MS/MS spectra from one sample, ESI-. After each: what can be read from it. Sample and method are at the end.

{"title": "F1", "precursor_mz": 477.1974, "precursor_charge": "1-", "Mz": [283.104,165.092,121.102,121.051,113.025,101.024,89.025,85.030,71.014,59.014], "I": [30.1,100.0,12.9,16.5,8.1,16.9,16.0,8.9,33.2,43.2], "ann": ["","C10H13O2-","C9H13-","C4H9O4-","C5H5O3-","C4H5O3-","C3H5O3-","C4H5O2-","C3H3O2-","C2H3O2-"]}
ID: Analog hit: jasminoside R | CC1=C(C(=O)OC2OC(COC3OC(CO)C(O)C(O)C3O)C(O)C(O)C2O)C(C)(C)CC=C1 | [M+HCOO]- | delta -58.0055 | -C2H2O2. Formula C20H32O10, [M+HCOO]-. The formula is firmer than the structure. It comes off at 428 s. Energy setting: 60.

{"title": "F2", "precursor_mz": 505.1931, "precursor_charge": "1-", "Mz": [233.067,165.092,149.046,125.024,101.024,99.009,89.024,73.030,71.014,59.014], "I": [19.8,28.9,19.8,34.5,18.0,16.8,82.5,16.9,63.1,100.0], "ann": ["C9H13O7-","C10H13O2-","C5H9O5-","C6H5O3-","C4H5O3-","C4H3O3-","C3H5O3-","C3H5O2-","C3H3O2-","C2H3O2-"]}
ID: C22H33O13-; most likely C21H32O11 as [M+HCOO]-. No structure assigned. It comes off at 423 s. Energy setting: 60.
Ranked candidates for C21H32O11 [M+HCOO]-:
C=C(C)C1CC=C(C(=O)OC2OC(COC3OCC(O)C(O)C3O)C(O)C(O)C2O)CC1: 0.20
CC1(C)C2CC=C(C(=O)OC3OC(COC4OCC(O)C(O)C4O)C(O)C(O)C3O)C1C2: 0.06
CC(CCc1ccc(O)cc1)OC1OC(COC2OCC(O)C(O)C2O)C(O)C(O)C1O: 0.05
other: 0.69

{"title": "F3", "precursor_mz": 481.1713, "precursor_charge": "1-", "Mz": [481.172,315.073,183.103,153.019,152.012,109.030,108.022,81.035,71.014], "I": [24.6,7.3,2.1,13.6,45.8,37.0,100.0,2.5,2.9], "ann": ["precursor","C13H15O9-","","C7H5O4-","C7H4O4-•","C6H5O2-","C6H4O2-•","",""]}
ID: C23H29O11-; most likely C23H30O11 as [M-H]-. No structure assigned. Likely class: Saccharolipids. It comes off at 427 s. Energy setting: 60.
Ranked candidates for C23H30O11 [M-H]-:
CC(C)(O)C1CC=C(C(=O)OCC2OC(Oc3ccc(O)c(C(=O)O)c3)C(O)C(O)C2O)CC1 (in silico): 0.15
other: 0.85

{"title": "F4", "precursor_mz": 553.2287, "precursor_charge": "1-", "Mz": [343.140,328.116,211.061,183.066,165.056,164.048,151.040,138.032,137.025,59.014], "I": [100.0,26.6,10.8,14.3,8.4,7.5,30.3,11.6,15.6,20.5], "ann": ["C16H23O8-","C15H20O8-•","C10H11O5-","C9H11O4-","C9H9O3-","","C8H7O3-","C7H6O3-•","C7H5O3-","C2H3O2-"]}
ID: Composition C27H37O12-; not identified further. It comes off at 417 s. Energy setting: 60.

{"title": "F5", "precursor_mz": 635.1954, "precursor_charge": "1-", "Mz": [179.072,112.986,68.996], "I": [2.3,48.8,100.0], "ann": ["","C2F3O2-","CF3-"]}
ID: Composition C28H34F3O13-; not identified further. This ion alone may not settle the call. It comes off at 423 s. Energy setting: 60.

{"title": "F6", "precursor_mz": 329.1391, "precursor_charge": "1-", "Mz": [329.140,314.116,314.007,270.989,191.072,163.040,149.061,135.045,122.037,121.030], "I": [100.0,29.7,8.2,10.1,13.2,29.7,5.8,32.2,68.2,13.0], "ann": ["precursor","C18H18O5-•","","","C11H11O3-","C9H7O3-","C9H9O2-","C8H7O2-","C7H6O2-•","C7H5O2-"]}
ID: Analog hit: heminordihydroguaiaretic acid | COc1cc(CC(C)C(C)Cc2ccc(O)c(O)c2)ccc1O | [M-H]- | delta +13.9793 | +O -H2. So [M-H]- of C19H22O5. The scaffold is a hypothesis. It comes off at 421 s. Energy setting: 60.

{"title": "F7", "precursor_mz": 495.1506, "precursor_charge": "1-", "Mz": [495.146,451.161,315.072,199.134,167.035,153.019,152.012,123.045,109.030,108.022], "I": [4.8,8.1,3.2,6.1,51.5,10.1,72.3,9.5,27.8,100.0], "ann": ["precursor","C22H27O10- (CO2 lost)","","C11H19O3-","C8H7O4-","C7H5O4-","C7H4O4-•","C7H7O2-","C6H5O2-","C6H4O2-•"]}
ID: C23H27O12-; most likely C23H28O12 as [M-H]-. No structure assigned. It comes off at 418 s. Energy setting: 60.

{"title": "F8", "precursor_mz": 567.2079, "precursor_charge": "1-", "Mz": [239.093,179.072,177.056,164.048,161.061,149.061,147.045,146.037,134.037,59.014], "I": [8.2,100.0,13.3,37.6,16.2,13.9,7.9,74.1,22.1,28.6], "ann": ["C12H15O5-","C10H11O3-","C10H9O3-","C9H8O3-•","C10H9O2-","C9H9O2-","C9H7O2-","C9H6O2-•","C8H6O2-•","C2H3O2-"]}
ID: Composition C27H35O13-; not identified further. It comes off at 422 s. Energy setting: 60.

{"title": "F9", "precursor_mz": 521.2022, "precursor_charge": "1-", "Mz": [179.072,164.048,161.061,154.974,149.061,146.037,134.037,112.986,68.996,59.014], "I": [100.0,53.5,22.5,20.9,19.1,97.6,33.6,30.0,33.4,34.1], "ann": ["C10H11O3-","C9H8O3-•","C10H9O2-","","C9H9O2-","C9H6O2-•","C8H6O2-•","","","C2H3O2-"]}
ID: C26H33O11-; most likely C26H34O11 as [M-H]-. No structure assigned. It comes off at 420 s. Energy setting: 60.

{"title": "F10", "precursor_mz": 495.1872, "precursor_charge": "1-", "Mz": [451.161,199.134,167.035,153.092,153.019,152.012,123.045,109.029,108.022], "I": [8.2,9.1,57.8,2.3,7.7,81.0,10.2,25.1,100.0], "ann": ["C22H27O10- (C2H4O lost)","C11H19O3-","C8H7O4-","","C7H5O4-","C7H4O4-•","C7H7O2-","C6H5O2-","C6H4O2-•"]}
ID: Composition C24H31O11-; not identified further. Likely class: Tannins. It comes off at 417 s. Energy setting: 60.

{"title": "F11", "precursor_mz": 545.1846, "precursor_charge": "1-", "Mz": [112.986,68.996], "I": [57.3,100.0], "ann": ["C2H2NaO4-","CH2NaO2-"]}
ID: Composition C22H34NaO14-; not identified further. This ion alone may not settle the call. It comes off at 429 s. Energy setting: 60.

{"title": "F12", "precursor_mz": 605.1848, "precursor_charge": "1-", "Mz": [112.986,100.934,68.996], "I": [46.5,4.4,100.0], "ann": ["C2F3O2-","","CF3-"]}
ID: Composition C27H32F3O12-; not identified further. This ion alone may not settle the call. It comes off at 427 s. Energy setting: 60.

{"title": "F13", "precursor_mz": 585.2179, "precursor_charge": "1-", "Mz": [585.218,567.207,357.084,153.056,153.020,152.012,123.045,109.030,108.022,59.014], "I": [25.6,10.0,12.8,21.7,15.2,42.2,33.4,49.6,100.0,17.4], "ann": ["precursor","C27H35O13- (H2O lost)","C15H17O10-","C8H9O3-","C7H5O4-","C7H4O4-•","C7H7O2-","C6H5O2-","C6H4O2-•","C2H3O2-"]}
ID: C27H37O14-; most likely C27H38O14 as [M-H]-. No structure assigned. It comes off at 418 s. Energy setting: 60.

{"title": "F14", "precursor_mz": 491.2131, "precursor_charge": "1-", "Mz": [313.131,179.072,167.071,164.048,149.061,147.045,146.037,134.037,68.996,59.014], "I": [27.8,93.4,26.4,46.9,48.1,26.0,100.0,69.5,49.7,35.4], "ann": ["","C10H11O3-","C9H11O3-","C9H8O3-•","C9H9O2-","C9H7O2-","C9H6O2-•","C8H6O2-•","","C2H3O2-"]}
ID: Composition C22H35O12-; not identified further. It comes off at 426 s. Energy setting: 60.

{"title": "F15", "precursor_mz": 481.2078, "precursor_charge": "1-", "Mz": [153.056,123.045,122.038,112.987,108.022,95.050,93.035,68.996], "I": [52.2,100.0,5.5,2.5,6.4,3.4,2.7,14.3], "ann": ["C8H9O3-","C7H7O2-","","","","","",""]}
ID: Composition C24H33O10-; not identified further. It comes off at 419 s. Energy setting: 60.

{"title": "F16", "precursor_mz": 481.2289, "precursor_charge": "1-", "Mz": [267.109,249.099,153.056,152.012,123.045,109.030,108.022,85.029,71.014,59.014], "I": [28.4,22.3,18.9,21.6,24.6,22.6,67.4,15.0,20.6,100.0], "ann": ["C10H19O8-","C10H17O7-","C8H9O3-","C7H4O4-•","C7H7O2-","C6H5O2-","C6H4O2-•","C4H5O2-","C3H3O2-","C2H3O2-"]}
ID: Composition C21H37O12-; not identified further. It comes off at 421 s. Energy setting: 60.

{"title": "F17", "precursor_mz": 519.2077, "precursor_charge": "1-", "Mz": [325.115,207.103,179.108,165.092,163.061,101.024,89.024,85.030,71.014,59.014], "I": [20.0,16.6,12.0,100.0,26.1,11.8,13.2,14.2,31.2,51.2], "ann": ["C12H21O10-","C12H15O3-","C11H15O2-","C10H13O2-","C6H11O5-","C4H5O3-","C3H5O3-","C4H5O2-","C3H3O2-","C2H3O2-"]}
ID: C23H35O13-; most likely C22H34O11 as [M+HCOO]-. No structure assigned. It comes off at 425 s. Energy setting: 60.

{"title": "F18", "precursor_mz": 551.2706, "precursor_charge": "1-", "Mz": [505.267,373.224,255.161,209.083,101.024,85.029,73.030,71.014,68.996,59.014], "I": [100.0,67.8,34.4,35.7,44.7,35.6,39.8,67.1,84.2,72.3], "ann": ["C24H41O11- (CH2O2 lost)","C19H33O7-","C14H23O4-","C11H13O4-","C4H5O3-","C4H5O2-","C3H5O2-","C3H3O2-","","C2H3O2-"]}
ID: Composition C25H43O13-; not identified further. It comes off at 421 s. Energy setting: 60.

{"title": "F19", "precursor_mz": 423.2962, "precursor_charge": "1-", "Mz": [377.291,375.278,304.698,298.226,217.145,187.891,178.020,87.045,57.034], "I": [100.0,6.0,3.7,3.4,4.4,3.4,3.7,3.3,11.4], "ann": ["C20H41O6- (CH2O2 lost)","","","","C11H21O4-","","","","C3H5O-"]}
ID: Composition C21H43O8-; not identified further. It comes off at 423 s. Energy setting: 60.

{"title": "F20", "precursor_mz": 377.1813, "precursor_charge": "1-", "Mz": [331.176,169.124,161.046,113.024,101.024,85.029,73.029,71.014,59.014,57.035], "I": [87.9,36.7,81.3,25.6,57.5,41.7,29.6,100.0,28.3,13.4], "ann": ["C16H27O7- (CH2O2 lost)","C10H17O2-","C6H9O5-","C5H5O3-","C4H5O3-","C4H5O2-","C3H5O2-","C3H3O2-","C2H3O2-","C3H5O-"]}
ID: Composition C17H29O9-; not identified further. Likely class: Prenol lipids. It comes off at 419 s. Energy setting: 60.

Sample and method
Sample origin: Quercus ilex
Mass spectrometer: Thermo Q Exactive Orbitrap
Run details: time: day 12; treatment: combined stress (P. cinnamomi inoculation plus drought); method: negative mode; material: leaf; chromatography: Reversed phase; ACQUITY UPLC BEH C18 (100 x 2.1mm,1.7um)
Title: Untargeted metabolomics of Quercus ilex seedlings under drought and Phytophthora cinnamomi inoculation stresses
